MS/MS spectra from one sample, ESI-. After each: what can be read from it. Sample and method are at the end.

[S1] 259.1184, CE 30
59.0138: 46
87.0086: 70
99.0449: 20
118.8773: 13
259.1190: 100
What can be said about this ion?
Ion formula C12H19O6-; adduct and structure open. RT = 19.3 min.
Peak assignments: 59.0138 C2H3O2- | 87.0086 C3H3O3- | 99.0449 C5H7O2- | 259.1190 C12H19O6- precursor

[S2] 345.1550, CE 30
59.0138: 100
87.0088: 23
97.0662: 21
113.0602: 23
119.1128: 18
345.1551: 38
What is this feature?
Ion formula C16H25O8-; adduct and structure open. RT = 19.2 min.
Peak assignments: 59.0138 C2H3O2- | 87.0088 C3H3O3- | 97.0662 C6H9O- | 113.0602 C6H9O2- | 345.1551 C16H25O8- precursor

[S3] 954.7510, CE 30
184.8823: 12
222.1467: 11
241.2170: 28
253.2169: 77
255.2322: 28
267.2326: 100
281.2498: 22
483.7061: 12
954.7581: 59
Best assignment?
Unassigned. RT = 19.3 min

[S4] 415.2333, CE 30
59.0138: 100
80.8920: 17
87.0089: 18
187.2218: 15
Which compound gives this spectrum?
Ion formula C21H35O8-; adduct and structure open. RT = 19.2 min.
Peak assignments: 59.0138 C2H3O2- | 87.0089 C3H3O3-

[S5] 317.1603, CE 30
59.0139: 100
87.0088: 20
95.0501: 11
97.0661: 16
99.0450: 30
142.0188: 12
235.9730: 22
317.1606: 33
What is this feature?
Best ion formula, uncertain: C15H25O7-. RT = 19.2 min.
Peak assignments: 59.0139 C2H3O2- | 87.0088 C3H3O3- | 95.0501 C6H7O- | 97.0661 C6H9O- | 99.0450 C5H7O2- | 317.1606 C15H25O7- precursor

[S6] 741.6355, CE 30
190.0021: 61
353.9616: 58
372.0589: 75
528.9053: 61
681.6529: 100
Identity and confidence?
Unknown. RT = 19.2 min

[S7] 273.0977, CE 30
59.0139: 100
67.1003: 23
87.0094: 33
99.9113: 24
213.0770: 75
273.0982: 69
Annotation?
Ion formula C12H17O7-; adduct and structure open. RT = 19.3 min.
Peak assignments: 59.0139 C2H3O2- | 87.0094 C3H3O3- | 213.0770 C10H13O5- loss of C2H4O2 | 273.0982 C12H17O7- precursor

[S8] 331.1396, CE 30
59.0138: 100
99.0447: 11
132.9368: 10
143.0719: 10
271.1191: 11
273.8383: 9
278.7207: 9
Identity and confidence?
Ion formula C15H23O8-; adduct and structure open. RT = 19.2 min.
Peak assignments: 59.0138 C2H3O2- | 99.0447 C5H7O2- | 143.0719 C7H11O3- | 271.1191 C13H19O6- loss of C2H4O2

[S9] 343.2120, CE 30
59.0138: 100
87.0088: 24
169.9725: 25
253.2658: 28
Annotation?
Ion formula C18H31O6-; adduct and structure open. RT = 19.3 min.
Peak assignments: 59.0138 C2H3O2- | 87.0088 C3H3O3-

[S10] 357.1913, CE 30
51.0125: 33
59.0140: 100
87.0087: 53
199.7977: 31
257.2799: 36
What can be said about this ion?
Ion formula C18H29O7-; adduct and structure open. RT = 19.3 min.
Peak assignments: 59.0140 C2H3O2- | 87.0087 C3H3O3-

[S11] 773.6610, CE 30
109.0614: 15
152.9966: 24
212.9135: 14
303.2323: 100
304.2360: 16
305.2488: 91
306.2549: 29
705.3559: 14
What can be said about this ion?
No annotation. RT = 19.2 min

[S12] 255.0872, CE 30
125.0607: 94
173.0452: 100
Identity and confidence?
Ion formula C12H15O6-; adduct and structure open. RT = 19.3 min.
Peak assignments: 125.0607 C7H9O2- | 173.0452 C7H9O5- loss of C5H6O

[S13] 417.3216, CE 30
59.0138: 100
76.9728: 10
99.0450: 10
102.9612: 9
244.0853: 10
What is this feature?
Ion formula C23H45O6-; adduct and structure open. RT = 19.2 min.
Peak assignments: 59.0138 C2H3O2- | 99.0450 C5H7O2-

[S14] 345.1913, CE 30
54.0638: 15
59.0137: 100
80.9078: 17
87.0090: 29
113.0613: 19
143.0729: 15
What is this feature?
Ion formula C17H29O7-; adduct and structure open. RT = 19.3 min.
Peak assignments: 59.0137 C2H3O2- | 87.0090 C3H3O3- | 113.0613 C6H9O2-

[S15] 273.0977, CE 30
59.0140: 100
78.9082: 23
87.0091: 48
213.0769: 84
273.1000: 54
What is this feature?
Ion formula C12H17O7-; adduct and structure open. RT = 19.2 min.
Peak assignments: 59.0140 C2H3O2- | 87.0091 C3H3O3- | 213.0769 C10H13O5- loss of C2H4O2 | 273.1000 C12H17O7- precursor

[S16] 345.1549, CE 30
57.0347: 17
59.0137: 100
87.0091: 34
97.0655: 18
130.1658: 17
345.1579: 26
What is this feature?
Ion formula C16H25O8-; adduct and structure open. RT = 19.3 min.
Peak assignments: 57.0347 C3H5O- | 59.0137 C2H3O2- | 87.0091 C3H3O3- | 97.0655 C6H9O- | 345.1579 C16H25O8- precursor

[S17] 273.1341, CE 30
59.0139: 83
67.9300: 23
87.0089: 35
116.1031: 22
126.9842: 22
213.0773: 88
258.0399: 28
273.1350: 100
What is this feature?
Ion formula C13H21O6-; adduct and structure open. RT = 19.3 min.
Peak assignments: 59.0139 C2H3O2- | 87.0089 C3H3O3- | 213.0773 C10H13O5- loss of C3H8O | 273.1350 C13H21O6- precursor

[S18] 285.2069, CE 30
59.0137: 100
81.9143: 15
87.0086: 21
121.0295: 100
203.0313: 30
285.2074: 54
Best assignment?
Ion formula C16H29O4-; adduct and structure open. RT = 19.3 min.
Peak assignments: 59.0137 C2H3O2- | 87.0086 C3H3O3- | 121.0295 C7H5O2- | 285.2074 C16H29O4- precursor

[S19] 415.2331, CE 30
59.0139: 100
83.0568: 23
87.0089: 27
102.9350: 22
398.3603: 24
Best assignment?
Ion formula C21H35O8-; adduct and structure open. RT = 19.3 min.
Peak assignments: 59.0139 C2H3O2- | 87.0089 C3H3O3-

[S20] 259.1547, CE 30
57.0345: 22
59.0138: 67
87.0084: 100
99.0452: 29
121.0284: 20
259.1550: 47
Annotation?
Ion formula C13H23O5-; adduct and structure open. RT = 19.3 min.
Peak assignments: 57.0345 C3H5O- | 59.0138 C2H3O2- | 87.0084 C3H3O3- | 99.0452 C5H7O2- | 259.1550 C13H23O5- precursor

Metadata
Organism: Caenorhabditis elegans
Mass spectrometer: Thermo Orbitrap ID-X Tribrid
Material: whole worms (day 1 adults)
Medium: NGM plates with OP50, 51 mM NaCl
Time: day 1 adult
Method: negative mode lipidomics, C18
Genotype: osm-8(dr170) mutant
Run details: sample source: C.Elegans tissue
Dataset: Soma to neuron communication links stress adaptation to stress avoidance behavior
